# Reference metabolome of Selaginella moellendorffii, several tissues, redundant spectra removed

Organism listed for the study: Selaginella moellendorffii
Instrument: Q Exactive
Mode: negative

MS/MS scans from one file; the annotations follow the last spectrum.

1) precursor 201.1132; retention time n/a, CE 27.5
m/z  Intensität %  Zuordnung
59.0138  3  C2H3O2-
72.9929  16  C2HO3-
107.0870  1
109.1022  3  C8H13-
125.0973  5  C8H13O-
127.1125  3  C8H15O-
137.0973  1
139.1127  4  C9H15O-
155.1077  9  C9H15O2-
165.0922  2  C10H13O2-
183.1025  43  C10H15O3-
201.1133  100  C10H17O4- precursor
2) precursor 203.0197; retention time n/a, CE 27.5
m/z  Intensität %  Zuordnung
59.0138  63  C2H3O2-
71.0502  3
97.0293  3
113.0244  5  C5H5O3-
115.0400  100  C5H7O3-
131.0349  27  C5H7O4-
203.0198  35  C7H7O7- precursor
3) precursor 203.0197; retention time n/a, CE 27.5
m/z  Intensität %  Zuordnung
59.0138  60  C2H3O2-
69.0345  3
71.0501  3
87.0450  2
113.0244  6  C5H5O3-
115.0399  100  C5H7O3-
131.0349  28  C5H7O4-
203.0198  30  C7H7O7- precursor
4) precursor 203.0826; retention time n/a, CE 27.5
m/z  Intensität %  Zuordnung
59.0137  8
72.0089  20  C2H2NO2-
74.0246  40  C2H4NO2- glycinate
115.0400  16
116.0504  100  C8H6N- (piece *c1c[nH]c2ccccc12)
131.0349  4
142.0661  30  C10H8N-
159.0929  17  C10H11N2-
186.0561  3  C11H8NO2-
203.0826  76  C11H11N2O2- precursor
5) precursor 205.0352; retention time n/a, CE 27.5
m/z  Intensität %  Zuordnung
71.0501  6  C4H7O-
73.0293  4  C3H5O2-
81.0346  4
87.0086  7  C3H3O3-
99.0451  33  C5H7O2-
101.0243  41  C4H5O3-
111.0086  10  C5H3O3-
115.0400  18  C5H7O3-
125.0243  100  C6H5O3-
143.0349  15  C6H7O4-
145.0141  49  C5H5O5-
187.0248  26  C7H7O6-
205.0354  35  C7H9O7- precursor
6) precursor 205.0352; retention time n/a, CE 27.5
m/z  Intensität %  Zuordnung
55.0186  3
57.0345  22  C3H5O-
59.0136  2
71.0137  36  C3H3O2-
73.0292  3
75.0085  10  C2H3O3-
83.0137  18  C4H3O2-
85.0294  100  C4H5O2-
99.0452  2
101.0242  21  C4H5O3-
111.0085  58  C5H3O3-
115.0400  3
115.0759  4
125.0244  13  C6H5O3-
129.0192  18  C5H5O4-
145.0145  5  C5H5O5-
161.0455  7  C6H9O5-
187.0245  10  C7H7O6-
205.0352  38  C7H9O7- precursor
7) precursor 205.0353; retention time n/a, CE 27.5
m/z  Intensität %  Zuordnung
55.0187  6  C3H3O-
57.0345  24  C3H5O-
59.0137  2
71.0137  22  C3H3O2-
73.0294  5  C3H5O2-
75.0086  6  C2H3O3-
83.0137  19  C4H3O2-
85.0294  100  C4H5O2-
88.0167  2
99.0450  8  C5H7O2-
101.0242  24  C4H5O3-
103.0400  2
111.0087  58  C5H3O3-
115.0401  2
125.0244  22  C6H5O3-
129.0194  13  C5H5O4-
145.0137  7  C5H5O5-
161.0452  9  C6H9O5-
187.0245  9  C7H7O6-
205.0353  40  C7H9O7- precursor
8) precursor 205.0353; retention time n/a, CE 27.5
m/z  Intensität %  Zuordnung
57.0345  3
59.0138  8  C2H3O2-
67.0188  3
71.0501  3
72.9930  22  C2HO3-
73.0294  6  C3H5O2-
83.0138  5  C4H3O2-
83.0502  39  C5H7O-
85.0294  20  C4H5O2-
87.0086  11  C3H3O3-
99.0087  5  C4H3O3-
99.0451  11  C5H7O2-
101.0243  60  C4H5O3-
111.0087  100  C5H3O3-
115.0399  6  C5H7O3-
125.0243  36  C6H5O3-
125.0608  21
127.0400  28  C6H7O3-
129.0190  4
143.0350  9  C6H7O4-
143.0713  12
145.0141  9  C5H5O5-
145.0508  6
154.9985  12
173.0090  11  C6H5O6-
187.0249  7  C7H7O6-
187.0614  8
205.0355  13  C7H9O7- precursor
9) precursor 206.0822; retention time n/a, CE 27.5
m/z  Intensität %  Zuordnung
58.0297  27  C2H4NO-
70.0297  11  C3H4NO-
72.0090  4
91.0552  25  C7H7- (piece *Cc1ccccc1)
147.0451  29  C9H7O2- (piece *C(Cc1ccccc1)C(=O)O)
164.0716  100  C9H10NO2-
206.0821  30  C11H12NO3- precursor
10) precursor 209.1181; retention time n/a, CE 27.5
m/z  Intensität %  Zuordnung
59.0138  22  C2H3O2-
71.0137  7  C3H3O2-
83.0138  14  C4H3O2-
83.0496  2
120.0212  5
121.0293  99  C7H5O2-
125.0969  15  C8H13O-
151.1127  9  C10H15O-
163.1125  12  C11H15O-
164.9407  20
165.1280  15  C11H17O-
181.1236  19  C11H17O2-
191.1080  15  C12H15O2-
209.1182  100  C12H17O3- precursor
11) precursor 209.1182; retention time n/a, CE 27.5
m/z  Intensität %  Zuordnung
59.0137  3
80.9165  2
83.0137  14  C4H3O2-
120.0213  7
121.0294  100  C7H5O2-
125.0973  12  C8H13O-
163.1131  7  C11H15O-
209.1185  57  C12H17O3- precursor
12) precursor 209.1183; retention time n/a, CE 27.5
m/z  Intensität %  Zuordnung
57.0344  2  C3H5O-
59.0139  9  C2H3O2-
69.0344  14  C4H5O-
121.0290  15  C7H5O2-
135.0812  3  C9H11O-
153.0916  4  C9H13O2-
165.1281  16  C11H17O-
181.1231  20  C11H17O2-
191.1082  23  C12H15O2-
209.1183  100  C12H17O3- precursor
13) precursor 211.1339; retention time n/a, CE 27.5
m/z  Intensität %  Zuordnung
59.0137  25  C2H3O2-
107.9281  6
138.9730  4
151.9177  16
166.9101  5
166.9382  6
167.1441  4  C11H19O-
183.1389  19  C11H19O2-
211.1339  100  C12H19O3- precursor
14) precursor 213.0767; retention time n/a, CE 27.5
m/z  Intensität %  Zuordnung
59.0137  24  C2H3O2-
64.0851  3
67.0552  3
79.9783  3
97.0658  5  C6H9O-
123.0815  100  C8H11O-
125.0969  60  C8H13O-
130.0738  3
133.0656  7  C9H9O-
141.0921  7  C8H13O2-
151.0762  70  C9H11O2-
167.0720  4
169.0866  55  C9H13O3-
195.0659  15  C10H11O4-
213.0768  58  C10H13O5- precursor
15) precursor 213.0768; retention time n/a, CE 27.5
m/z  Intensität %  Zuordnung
59.0139  39  C2H3O2-
69.0345  5  C4H5O-
87.0085  7  C3H3O3-
91.0515  5
97.0657  9  C6H9O-
113.1174  5
123.0815  100  C8H11O-
125.0971  69  C8H13O-
133.0660  11  C9H9O-
139.9348  6
141.0914  8
151.0764  87  C9H11O2-
169.0869  78  C9H13O3-
171.1228  6
195.0663  11  C10H11O4-
213.0767  65  C10H13O5- precursor
16) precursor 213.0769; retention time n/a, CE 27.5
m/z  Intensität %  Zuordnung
59.0138  26  C2H3O2-
97.0661  4  C6H9O-
123.0816  100  C8H11O-
125.0972  56  C8H13O-
133.0659  11  C9H9O-
141.0921  7  C8H13O2-
151.0764  75  C9H11O2-
169.0871  50  C9H13O3-
194.8795  2
195.0663  14  C10H11O4-
213.0771  58  C10H13O5- precursor
17) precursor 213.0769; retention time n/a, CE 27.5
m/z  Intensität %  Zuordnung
57.0345  7  C3H5O-
59.0136  28  C2H3O2-
67.0551  6  C5H7-
69.0345  35  C4H5O-
71.0500  11  C4H7O-
75.9179  5
78.9593  6
87.0087  26  C3H3O3-
96.9694  6
97.0293  7  C5H5O2-
115.0402  11  C5H7O3-
123.0814  62  C8H11O-
125.0970  61  C8H13O-
127.0005  7
128.9638  5
142.8979  23
151.0760  65  C9H11O2-
152.9950  6
157.1766  7
169.0870  100  C9H13O3-
213.0766  74  C10H13O5- precursor
18) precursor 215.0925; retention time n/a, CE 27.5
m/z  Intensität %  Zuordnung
59.0139  2
73.0294  9  C3H5O2-
97.0656  5  C6H9O-
125.0969  10  C8H13O-
127.1130  5  C8H15O-
143.1076  5  C8H15O2-
153.0921  18  C9H13O2-
155.0715  2
171.1026  100  C9H15O3-
197.0821  5  C10H13O4-
215.0926  71  C10H15O5- precursor
19) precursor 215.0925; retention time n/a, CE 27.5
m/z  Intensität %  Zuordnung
125.0971  100  C8H13O-
153.0919  13  C9H13O2-
169.0864  2
171.1026  91  C9H15O3-
197.0820  8  C10H13O4-
215.0926  44  C10H15O5- precursor
20) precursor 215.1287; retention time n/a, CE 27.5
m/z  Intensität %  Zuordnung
71.0500  24  C4H7O-
83.0501  1
85.0658  3  C5H9O-
111.0811  3  C7H11O-
113.0968  1
125.0968  5  C8H13O-
141.1286  9  C9H17O-
151.1126  4  C10H15O-
153.1284  2  C10H17O-
169.1232  40  C10H17O2-
171.1030  1
171.1388  20  C10H19O2-
197.1183  18  C11H17O3-
215.1287  100  C11H19O4- precursor
21) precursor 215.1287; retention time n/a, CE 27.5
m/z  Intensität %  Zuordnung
59.0136  4  C2H3O2-
118.0659  1
125.0971  5  C8H13O-
141.1283  1  C9H17O-
153.0917  1  C9H13O2-
155.1077  18  C9H15O2-
167.1076  4  C10H15O2-
169.1233  5  C10H17O2-
171.1027  16  C9H15O3-
179.1073  4  C11H15O2-
185.1183  10  C10H17O3-
197.1182  22  C11H17O3-
213.1130  1
215.1287  100  C11H19O4- precursor
22) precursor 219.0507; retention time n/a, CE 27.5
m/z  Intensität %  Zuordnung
81.0344  24  C5H5O-
83.0137  33  C4H3O2-
87.0449  6  C4H7O2-
97.0293  33  C5H5O2-
99.0450  33  C5H7O2-
115.0400  8  C5H7O3-
125.0242  100  C6H5O3-
127.0036  13  C5H3O4-
143.0349  15  C6H7O4-
157.0503  7  C7H9O4-
159.0297  45  C6H7O5-
187.0244  39  C7H7O6-
219.0509  11  C8H11O7- precursor

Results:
1 (201.1132): Ion formula C10H17O4-; adduct and structure open.
2 (203.0197): Ion C7H7O7-, likely [M-H]- of C7H8O7; structure open.
Chance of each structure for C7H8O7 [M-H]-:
- 2-oxaloglutaric acid, O=C(O)CCC(C(=O)O)C(=O)C(=O)O (0.15)
- other (0.85)
3 (203.0197): Ion C7H7O7-, likely [M-H]- of C7H8O7; structure open.
Chance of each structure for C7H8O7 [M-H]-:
- 2-oxaloglutaric acid, O=C(O)CCC(C(=O)O)C(=O)C(=O)O (0.15)
- other (0.85)
4 (203.0826): Tryptophan, C11H12N2O2, [M-H]-, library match (level 2). SMILES NC(Cc1c[nH]c2ccccc12)C(=O)O. Belongs to Indoles and derivatives.
5 (205.0352): Ion formula C7H9O7-; adduct and structure open. Class: Carboxylic acids and derivatives.
6 (205.0352): Ion C7H9O7-, likely [M-H]- of C7H10O7; structure open.
7 (205.0353): Ion C7H9O7-, likely [M-H]- of C7H10O7; structure open.
8 (205.0353): Ion C7H9O7-, likely [M-H]- of C7H10O7; structure open.
Chance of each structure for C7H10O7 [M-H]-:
- Homocitric acid, O=C(O)CCC(O)(CC(=O)O)C(=O)O (0.27)
- 3-(carboxymethyl)-3-hydroxypentanedioic acid, O=C(O)CC(O)(CC(=O)O)CC(=O)O (0.07)
- 2-methylisocitrate, CC(O)(C(=O)O)C(CC(=O)O)C(=O)O (0.06)
- 3-Hydroxy-3-(methoxycarbonyl)pentanedioic acid, COC(=O)C(O)(CC(=O)O)CC(=O)O (0.04)
- 2-hydroxy-2-(2-methoxy-2-oxoethyl)butanedioic acid, COC(=O)CC(O)(CC(=O)O)C(=O)O (0.04)
- other (0.52)
9 (206.0822): [M-H]- of N-acetylphenylalanine (C11H13NO3); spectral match. c1cccc(CC(NC(C)=O)C(=O)O)c1. Compound class: Organic acids and derivatives > Carboxylic acids and derivatives.
10 (209.1181): Ion formula C12H17O3-; adduct and structure open.
11 (209.1182): Ion formula C12H17O3-; adduct and structure open.
12 (209.1183): Ion formula C12H17O3-; adduct and structure open.
13 (211.1339): Ion formula C12H19O3-; adduct and structure open.
14 (213.0767): Ion C10H13O5-, likely [M-H]- of C10H14O5; structure open.
15 (213.0768): Ion C10H13O5-, likely [M-H]- of C10H14O5; structure open.
16 (213.0769): Ion C10H13O5-, likely [M-H]- of C10H14O5; structure open.
17 (213.0769): Ion C10H13O5-, likely [M-H]- of C10H14O5; structure open.
18 (215.0925): Ion C10H15O5-, likely [M-H]- of C10H16O5; structure open.
19 (215.0925): Ion C10H15O5-, likely [M-H]- of C10H16O5; structure open.
20 (215.1287): Ion formula C11H19O4-; adduct and structure open.
21 (215.1287): Ion formula C11H19O4-; adduct and structure open.
22 (219.0507): Ion formula C8H11O7-; adduct and structure open. Class: Carboxylic acids and derivatives.
